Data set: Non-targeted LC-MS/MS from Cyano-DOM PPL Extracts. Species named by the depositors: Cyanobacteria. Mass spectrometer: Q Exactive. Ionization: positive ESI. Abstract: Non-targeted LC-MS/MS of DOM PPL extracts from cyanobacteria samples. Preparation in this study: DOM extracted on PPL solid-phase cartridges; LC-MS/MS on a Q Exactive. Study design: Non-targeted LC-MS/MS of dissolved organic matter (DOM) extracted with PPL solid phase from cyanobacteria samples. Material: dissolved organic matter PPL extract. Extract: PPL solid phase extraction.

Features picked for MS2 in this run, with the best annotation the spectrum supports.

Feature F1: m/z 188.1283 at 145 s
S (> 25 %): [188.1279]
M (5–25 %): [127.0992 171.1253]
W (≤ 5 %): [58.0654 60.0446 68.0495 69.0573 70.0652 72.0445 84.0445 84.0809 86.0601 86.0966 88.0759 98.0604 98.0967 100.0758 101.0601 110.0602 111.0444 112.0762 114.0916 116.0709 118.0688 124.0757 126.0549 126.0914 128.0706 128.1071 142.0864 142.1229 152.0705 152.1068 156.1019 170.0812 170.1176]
Ion formula C9H18NO3+; adduct and structure open.
Assigned peaks: m/z 58.0654 C3H8N+ | m/z 60.0446 C2H6NO+ | m/z 68.0495 C4H6N+ | m/z 70.0652 C4H8N+ | m/z 72.0445 C3H6NO+ | m/z 84.0445 C4H6NO+ | m/z 84.0809 C5H10N+ | m/z 86.0601 C4H8NO+ | m/z 86.0966 C5H12N+ | m/z 88.0759 C4H10NO+ | m/z 98.0604 C5H8NO+ (C4H10O2 lost) | m/z 98.0967 C6H12N+ (C3H6O3 lost) | m/z 101.0601 C5H9O2+ (C4H9NO lost) | m/z 110.0602 C6H8NO+ (C3H10O2 lost) | m/z 111.0444 C6H7O2+ (C3H11NO lost) | m/z 112.0762 C6H10NO+ (C3H8O2 lost) | m/z 114.0916 C6H12NO+ (C3H6O2 lost) | m/z 116.0709 C5H10NO2+ (C4H8O lost) | m/z 124.0757 C7H10NO+ (C2H8O2 lost) | m/z 126.0549 C6H8NO2+ (C3H10O lost) | m/z 126.0914 C7H12NO+ (C2H6O2 lost) | m/z 128.0706 C6H10NO2+ (C3H8O lost) | m/z 128.1071 C7H14NO+ (C2H4O2 lost) | m/z 142.0864 C7H12NO2+ (C2H6O lost) | m/z 142.1229 C8H16NO+ (CH2O2 lost) | m/z 156.1019 C8H14NO2+ (CH4O lost) | m/z 170.1176 C9H16NO2+ (H2O lost) | m/z 188.1279 C9H18NO3+ precursor

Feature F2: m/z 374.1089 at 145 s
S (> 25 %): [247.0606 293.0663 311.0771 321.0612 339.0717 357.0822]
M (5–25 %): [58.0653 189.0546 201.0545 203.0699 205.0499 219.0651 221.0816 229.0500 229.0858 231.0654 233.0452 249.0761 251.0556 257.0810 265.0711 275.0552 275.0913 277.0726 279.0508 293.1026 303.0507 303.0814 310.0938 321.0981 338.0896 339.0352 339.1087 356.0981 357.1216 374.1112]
Ion C15H20NO10+, likely [M+NH4]+ of C15H16O10; structure open.
Assigned peaks: m/z 189.0546 C11H9O3+ | m/z 201.0545 C12H9O3+ | m/z 203.0699 C12H11O3+ | m/z 205.0499 C11H9O4+ | m/z 219.0651 C12H11O4+ | m/z 221.0816 C12H13O4+ | m/z 229.0500 C13H9O4+ | m/z 229.0858 C14H13O3+ | m/z 231.0654 C13H11O4+ | m/z 233.0452 C12H9O5+ | m/z 247.0606 C13H11O5+ | m/z 249.0761 C13H13O5+ | m/z 251.0556 C12H11O6+ | m/z 265.0711 C13H13O6+ | m/z 275.0552 C14H11O6+ (CH9NO4 lost) | m/z 279.0508 C13H11O7+ (C2H9NO3 lost) | m/z 293.0663 C14H13O7+ (CH7NO3 lost) | m/z 303.0507 C15H11O7+ (H9NO3 lost) | m/z 310.0938 C14H16NO7+ (CH2O2 + H2O lost) | m/z 311.0771 C14H15O8+ (CH5NO2 lost) | m/z 321.0612 C15H13O8+ (2 H2O + NH3 lost) | m/z 339.0717 C15H15O9+ (H2O + NH3 lost) | m/z 356.0981 C15H18NO9+ (H2O lost) | m/z 357.0822 C15H17O10+ (NH3 lost) | m/z 374.1112 C15H20NO10+ precursor

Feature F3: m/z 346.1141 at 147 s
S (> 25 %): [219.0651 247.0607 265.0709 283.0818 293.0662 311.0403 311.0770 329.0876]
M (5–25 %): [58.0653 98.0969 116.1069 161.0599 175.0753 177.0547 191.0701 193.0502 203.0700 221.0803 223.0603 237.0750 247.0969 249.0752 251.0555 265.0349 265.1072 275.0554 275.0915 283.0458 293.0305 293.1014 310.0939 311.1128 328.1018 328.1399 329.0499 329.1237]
Ion C14H20NO9+, likely [M+NH4]+ of C14H16O9; structure open.
Assigned peaks: m/z 161.0599 C10H9O2+ | m/z 175.0753 C11H11O2+ | m/z 177.0547 C10H9O3+ | m/z 191.0701 C11H11O3+ | m/z 193.0502 C10H9O4+ | m/z 203.0700 C12H11O3+ | m/z 219.0651 C12H11O4+ | m/z 221.0803 C12H13O4+ | m/z 223.0603 C11H11O5+ | m/z 237.0750 C12H13O5+ | m/z 247.0607 C13H11O5+ (CH9NO4 lost) | m/z 249.0752 C13H13O5+ (CH7NO4 lost) | m/z 251.0555 C12H11O6+ (C2H9NO3 lost) | m/z 265.0349 C12H9O7+ (C2H11NO2 lost) | m/z 265.0709 C13H13O6+ (CH7NO3 lost) | m/z 275.0554 C14H11O6+ (H9NO3 lost) | m/z 283.0458 C12H11O8+ (C2H9NO lost) | m/z 283.0818 C13H15O7+ (CH5NO2 lost) | m/z 293.0662 C14H13O7+ (2 H2O + NH3 lost) | m/z 310.0939 C14H16NO7+ (2 H2O lost) | m/z 311.0770 C14H15O8+ (H2O + NH3 lost) | m/z 328.1018 C14H18NO8+ (H2O lost) | m/z 329.0876 C14H17O9+ (NH3 lost)

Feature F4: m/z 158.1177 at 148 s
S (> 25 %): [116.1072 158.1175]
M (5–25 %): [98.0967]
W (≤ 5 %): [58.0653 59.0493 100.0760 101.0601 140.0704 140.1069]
Ion formula C8H16NO2+; adduct and structure open.
Assigned peaks: m/z 58.0653 C3H8N+ | m/z 98.0967 C6H12N+ (C2H4O2 lost) | m/z 100.0760 C5H10NO+ (C3H6O lost) | m/z 101.0601 C5H9O2+ (C3H7N lost) | m/z 116.1072 C6H14NO+ (C2H2O lost) | m/z 140.1069 C8H14NO+ (H2O lost) | m/z 158.1175 C8H16NO2+ precursor

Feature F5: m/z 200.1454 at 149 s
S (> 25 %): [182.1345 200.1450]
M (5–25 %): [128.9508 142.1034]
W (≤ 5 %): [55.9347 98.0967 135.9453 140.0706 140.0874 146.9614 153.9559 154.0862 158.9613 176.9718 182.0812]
Neutral formula C9H18BNO3 ([M+H]+); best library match Triisopropanolamine borate, SMILES CC1CN2CC(C)OB(O1)OC(C)C2.

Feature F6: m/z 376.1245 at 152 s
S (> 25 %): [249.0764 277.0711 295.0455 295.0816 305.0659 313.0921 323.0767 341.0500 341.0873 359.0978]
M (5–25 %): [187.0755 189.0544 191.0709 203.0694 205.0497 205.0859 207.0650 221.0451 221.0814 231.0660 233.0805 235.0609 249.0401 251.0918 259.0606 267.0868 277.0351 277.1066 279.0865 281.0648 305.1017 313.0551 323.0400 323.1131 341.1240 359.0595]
Ion C15H22NO10+, likely [M+NH4]+ of C15H18O10; structure open.
Assigned peaks: m/z 187.0755 C12H11O2+ | m/z 189.0544 C11H9O3+ | m/z 191.0709 C11H11O3+ | m/z 203.0694 C12H11O3+ | m/z 205.0497 C11H9O4+ | m/z 205.0859 C12H13O3+ | m/z 207.0650 C11H11O4+ | m/z 221.0814 C12H13O4+ | m/z 231.0660 C13H11O4+ | m/z 233.0805 C13H13O4+ | m/z 235.0609 C12H11O5+ | m/z 249.0401 C12H9O6+ | m/z 249.0764 C13H13O5+ | m/z 251.0918 C13H15O5+ | m/z 259.0606 C14H11O5+ | m/z 267.0868 C13H15O6+ | m/z 277.0351 C13H9O7+ (C2H13NO3 lost) | m/z 277.0711 C14H13O6+ (CH9NO4 lost) | m/z 279.0865 C14H15O6+ (CH7NO4 lost) | m/z 281.0648 C13H13O7+ (C2H9NO3 lost) | m/z 295.0455 C13H11O8+ (C2H11NO2 lost) | m/z 295.0816 C14H15O7+ (CH7NO3 lost) | m/z 305.0659 C15H13O7+ (H9NO3 lost) | m/z 313.0551 C13H13O9+ (C2H9NO lost) | m/z 313.0921 C14H17O8+ (CH5NO2 lost) | m/z 323.0767 C15H15O8+ (2 H2O + NH3 lost) | m/z 341.0873 C15H17O9+ (H2O + NH3 lost) | m/z 359.0978 C15H19O10+ (NH3 lost)

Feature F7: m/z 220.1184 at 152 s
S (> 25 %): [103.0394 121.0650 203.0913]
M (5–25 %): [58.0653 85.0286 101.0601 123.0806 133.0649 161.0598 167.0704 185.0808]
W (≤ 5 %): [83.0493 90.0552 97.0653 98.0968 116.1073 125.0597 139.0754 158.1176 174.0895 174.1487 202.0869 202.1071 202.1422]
Ion formula C9H18NO5+; adduct and structure open.
Assigned peaks: m/z 58.0653 C3H8N+ | m/z 85.0286 C4H5O2+ | m/z 98.0968 C6H12N+ | m/z 101.0601 C5H9O2+ | m/z 103.0394 C4H7O3+ | m/z 121.0650 C8H9O+ (CH9NO4 lost) | m/z 123.0806 C8H11O+ (CH7NO4 lost) | m/z 167.0704 C9H11O3+ (2 H2O + NH3 lost) | m/z 185.0808 C9H13O4+ (H2O + NH3 lost) | m/z 203.0913 C9H15O5+ (NH3 lost)

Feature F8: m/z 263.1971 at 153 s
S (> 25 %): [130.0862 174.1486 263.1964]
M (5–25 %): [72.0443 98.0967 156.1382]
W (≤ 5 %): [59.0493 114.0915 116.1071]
Ion C12H27N2O4+, likely [M+H]+ of C12H26N2O4; structure open.
Assigned peaks: m/z 72.0443 C3H6NO+ | m/z 98.0967 C6H12N+ | m/z 116.1071 C6H14NO+ | m/z 130.0862 C6H12NO2+ | m/z 156.1382 C9H18NO+ | m/z 174.1486 C9H20NO2+ (C3H7NO2 lost) | m/z 263.1964 C12H27N2O4+ precursor

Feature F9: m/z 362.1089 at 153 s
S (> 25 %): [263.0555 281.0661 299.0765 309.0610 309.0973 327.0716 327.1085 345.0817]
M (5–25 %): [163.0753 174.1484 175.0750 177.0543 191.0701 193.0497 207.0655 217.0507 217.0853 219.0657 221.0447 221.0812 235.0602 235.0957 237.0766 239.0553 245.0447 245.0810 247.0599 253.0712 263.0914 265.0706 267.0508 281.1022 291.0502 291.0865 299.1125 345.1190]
Ion formula C14H20NO10+; adduct and structure open.
Assigned peaks: m/z 163.0753 C10H11O2+ | m/z 175.0750 C11H11O2+ | m/z 177.0543 C10H9O3+ | m/z 191.0701 C11H11O3+ | m/z 193.0497 C10H9O4+ | m/z 207.0655 C11H11O4+ | m/z 217.0507 C12H9O4+ | m/z 217.0853 C13H13O3+ | m/z 219.0657 C12H11O4+ | m/z 221.0447 C11H9O5+ | m/z 221.0812 C12H13O4+ | m/z 235.0602 C12H11O5+ | m/z 235.0957 C13H15O4+ | m/z 237.0766 C12H13O5+ | m/z 239.0553 C11H11O6+ | m/z 245.0447 C13H9O5+ | m/z 247.0599 C13H11O5+ | m/z 253.0712 C12H13O6+ | m/z 263.0555 C13H11O6+ (CH9NO4 lost) | m/z 265.0706 C13H13O6+ (CH7NO4 lost) | m/z 267.0508 C12H11O7+ (C2H9NO3 lost) | m/z 281.0661 C13H13O7+ (CH7NO3 lost) | m/z 291.0502 C14H11O7+ (H9NO3 lost) | m/z 299.0765 C13H15O8+ (CH5NO2 lost) | m/z 309.0610 C14H13O8+ (2 H2O + NH3 lost) | m/z 327.0716 C14H15O9+ (H2O + NH3 lost) | m/z 345.0817 C14H17O10+ (NH3 lost)

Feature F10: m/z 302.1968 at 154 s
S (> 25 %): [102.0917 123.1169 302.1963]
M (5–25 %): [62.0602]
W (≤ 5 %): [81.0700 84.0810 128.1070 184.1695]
Ion C15H28NO5+, likely [M+H]+ of C15H27NO5; structure open.
Assigned peaks: m/z 62.0602 C2H8NO+ | m/z 81.0700 C6H9+ | m/z 102.0917 C5H12NO+ | m/z 123.1169 C9H15+ | m/z 302.1963 C15H28NO5+ precursor
Possible structures for C15H27NO5 [M+H]+ (probability): CC1(C)CC(OC(=O)CCC(=O)O)CC(C)(C)N1CCO: 0.54 | CC1(C)CC(O)CC(C)(C)N1CCOC(=O)CCC(=O)O: 0.05 | CCON1C(C)(C)CC(OC(=O)CCC(=O)O)CC1(C)C: 0.04 | CC(O)N1C(C)(C)CC(OC(=O)CCC(=O)O)CC1(C)C: 0.03 | other: 0.34

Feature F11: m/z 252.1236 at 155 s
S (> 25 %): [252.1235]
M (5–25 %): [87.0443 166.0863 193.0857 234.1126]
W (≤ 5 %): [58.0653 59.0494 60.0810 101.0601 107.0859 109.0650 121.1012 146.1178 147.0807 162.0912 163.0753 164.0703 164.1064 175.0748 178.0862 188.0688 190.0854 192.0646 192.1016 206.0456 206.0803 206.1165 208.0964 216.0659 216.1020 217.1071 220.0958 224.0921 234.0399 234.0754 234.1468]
Ion formula C13H18NO4+; adduct and structure open.
Assigned peaks: m/z 58.0653 C3H8N+ | m/z 59.0494 C3H7O+ | m/z 60.0810 C3H10N+ | m/z 87.0443 C4H7O2+ | m/z 101.0601 C5H9O2+ | m/z 107.0859 C8H11+ | m/z 109.0650 C7H9O+ | m/z 121.1012 C9H13+ | m/z 147.0807 C10H11O+ | m/z 162.0912 C10H12NO+ (C3H6O3 lost) | m/z 163.0753 C10H11O2+ (C3H7NO2 lost) | m/z 164.0703 C9H10NO2+ (C4H8O2 lost) | m/z 164.1064 C10H14NO+ (C3H4O3 lost) | m/z 166.0863 C9H12NO2+ (C4H6O2 lost) | m/z 175.0748 C11H11O2+ (C2H7NO2 lost) | m/z 178.0862 C10H12NO2+ (C3H6O2 lost) | m/z 192.1016 C11H14NO2+ (C2H4O2 lost) | m/z 193.0857 C11H13O3+ (C2H5NO lost) | m/z 206.0803 C11H12NO3+ (C2H6O lost) | m/z 208.0964 C11H14NO3+ (C2H4O lost) | m/z 216.1020 C13H14NO2+ (2 H2O lost) | m/z 220.0958 C12H14NO3+ (CH4O lost) | m/z 224.0921 C11H14NO4+ (C2H4 lost) | m/z 234.1126 C13H16NO3+ (H2O lost) | m/z 252.1235 C13H18NO4+ precursor

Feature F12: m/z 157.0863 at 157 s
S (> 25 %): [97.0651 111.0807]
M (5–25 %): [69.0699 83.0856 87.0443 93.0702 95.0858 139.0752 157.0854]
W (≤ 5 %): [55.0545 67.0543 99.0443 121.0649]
Ion formula C8H13O3+; adduct and structure open.
Assigned peaks: m/z 55.0545 C4H7+ | m/z 69.0699 C5H9+ (C3H4O3 lost) | m/z 83.0856 C6H11+ (C2H2O3 lost) | m/z 87.0443 C4H7O2+ (C4H6O lost) | m/z 93.0702 C7H9+ (CH2O2 + H2O lost) | m/z 95.0858 C7H11+ (CH2O3 lost) | m/z 97.0651 C6H9O+ (C2H4O2 lost) | m/z 111.0807 C7H11O+ (CH2O2 lost) | m/z 139.0752 C8H11O2+ (H2O lost) | m/z 157.0854 C8H13O3+ precursor

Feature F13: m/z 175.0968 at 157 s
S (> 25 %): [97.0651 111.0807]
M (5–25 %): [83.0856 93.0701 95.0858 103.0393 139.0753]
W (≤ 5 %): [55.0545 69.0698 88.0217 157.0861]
Ion C8H15O4+, likely [M+H]+ of C8H14O4; structure open.
Assigned peaks: m/z 83.0856 C6H11+ (C2H4O4 lost) | m/z 93.0701 C7H9+ (CH6O4 lost) | m/z 95.0858 C7H11+ (CH4O4 lost) | m/z 97.0651 C6H9O+ (C2H6O3 lost) | m/z 103.0393 C4H7O3+ (C4H8O lost) | m/z 111.0807 C7H11O+ (CH2O2 + H2O lost) | m/z 139.0753 C8H11O2+ (2 H2O lost)

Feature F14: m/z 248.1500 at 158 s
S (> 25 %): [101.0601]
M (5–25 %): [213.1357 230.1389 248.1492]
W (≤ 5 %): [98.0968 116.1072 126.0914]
Ion formula C11H22NO5+; adduct and structure open.
Assigned peaks: m/z 101.0601 C5H9O2+ | m/z 230.1389 C11H20NO4+ (H2O lost) | m/z 248.1492 C11H22NO5+ precursor

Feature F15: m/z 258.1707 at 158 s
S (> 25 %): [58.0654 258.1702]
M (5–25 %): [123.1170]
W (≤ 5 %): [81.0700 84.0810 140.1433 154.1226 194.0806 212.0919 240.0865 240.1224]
Ion C13H24NO4+, likely [M+H]+ of C13H23NO4; structure open.
Assigned peaks: m/z 58.0654 C3H8N+ | m/z 81.0700 C6H9+ | m/z 84.0810 C5H10N+ | m/z 123.1170 C9H15+ | m/z 140.1433 C9H18N+ | m/z 258.1702 C13H24NO4+ precursor
Possible structures for C13H23NO4 [M+H]+ (probability): 4-oxo-4-(2,2,6,6-tetramethylpiperidin-4-yl)oxybutanoic acid, CC1(C)CC(OC(=O)CCC(=O)O)CC(C)(C)N1: 0.39 | COC(=O)CC(=O)OC1CC(C)(C)NC(C)(C)C1: 0.07 | other: 0.54

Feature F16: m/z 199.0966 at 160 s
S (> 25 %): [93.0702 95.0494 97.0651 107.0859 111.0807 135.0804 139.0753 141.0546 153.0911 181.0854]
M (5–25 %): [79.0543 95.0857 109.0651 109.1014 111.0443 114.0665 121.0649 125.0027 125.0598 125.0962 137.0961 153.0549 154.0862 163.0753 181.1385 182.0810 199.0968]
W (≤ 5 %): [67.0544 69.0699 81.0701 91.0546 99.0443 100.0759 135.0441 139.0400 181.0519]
Ion formula C10H15O4+; adduct and structure open.
Assigned peaks: m/z 69.0699 C5H9+ | m/z 79.0543 C6H7+ | m/z 81.0701 C6H9+ | m/z 91.0546 C7H7+ | m/z 93.0702 C7H9+ | m/z 95.0494 C6H7O+ | m/z 95.0857 C7H11+ | m/z 97.0651 C6H9O+ | m/z 99.0443 C5H7O2+ | m/z 107.0859 C8H11+ (C2H4O4 lost) | m/z 109.0651 C7H9O+ (C3H6O3 lost) | m/z 109.1014 C8H13+ (C2H2O4 lost) | m/z 111.0443 C6H7O2+ (C4H8O2 lost) | m/z 111.0807 C7H11O+ (C3H4O3 lost) | m/z 121.0649 C8H9O+ (C2H6O3 lost) | m/z 125.0598 C7H9O2+ (C3H6O2 lost) | m/z 125.0962 C8H13O+ (C2H2O3 lost) | m/z 135.0441 C8H7O2+ (C2H8O2 lost) | m/z 135.0804 C9H11O+ (CH2O2 + H2O lost) | m/z 137.0961 C9H13O+ (CH2O3 lost) | m/z 139.0400 C7H7O3+ (C3H8O lost) | m/z 139.0753 C8H11O2+ (C2H4O2 lost) | m/z 141.0546 C7H9O3+ (C3H6O lost) | m/z 153.0549 C8H9O3+ (C2H6O lost) | m/z 153.0911 C9H13O2+ (CH2O2 lost) | m/z 163.0753 C10H11O2+ (2 H2O lost) | m/z 181.0854 C10H13O3+ (H2O lost) | m/z 199.0968 C10H15O4+ precursor

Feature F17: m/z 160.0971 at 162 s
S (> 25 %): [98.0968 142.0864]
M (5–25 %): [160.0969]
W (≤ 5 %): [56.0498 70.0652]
Ion C7H14NO3+, likely [M+H]+ of C7H13NO3; structure open.
Assigned peaks: m/z 98.0968 C6H12N+ (CH2O3 lost) | m/z 142.0864 C7H12NO2+ (H2O lost) | m/z 160.0969 C7H14NO3+ precursor
Possible structures for C7H13NO3 [M+H]+ (probability): 7-amino-3-oxoheptanoic acid, NCCCCC(=O)CC(=O)O: 0.10 | other: 0.90

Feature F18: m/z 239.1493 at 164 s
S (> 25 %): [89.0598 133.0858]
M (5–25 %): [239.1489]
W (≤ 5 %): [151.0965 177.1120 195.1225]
Ion formula C10H23O6+; adduct and structure open. Class: Organooxygen compounds.
Assigned peaks: m/z 89.0598 C4H9O2+ | m/z 133.0858 C6H13O3+ | m/z 177.1120 C8H17O4+ (C2H6O2 lost) | m/z 239.1489 C10H23O6+ precursor
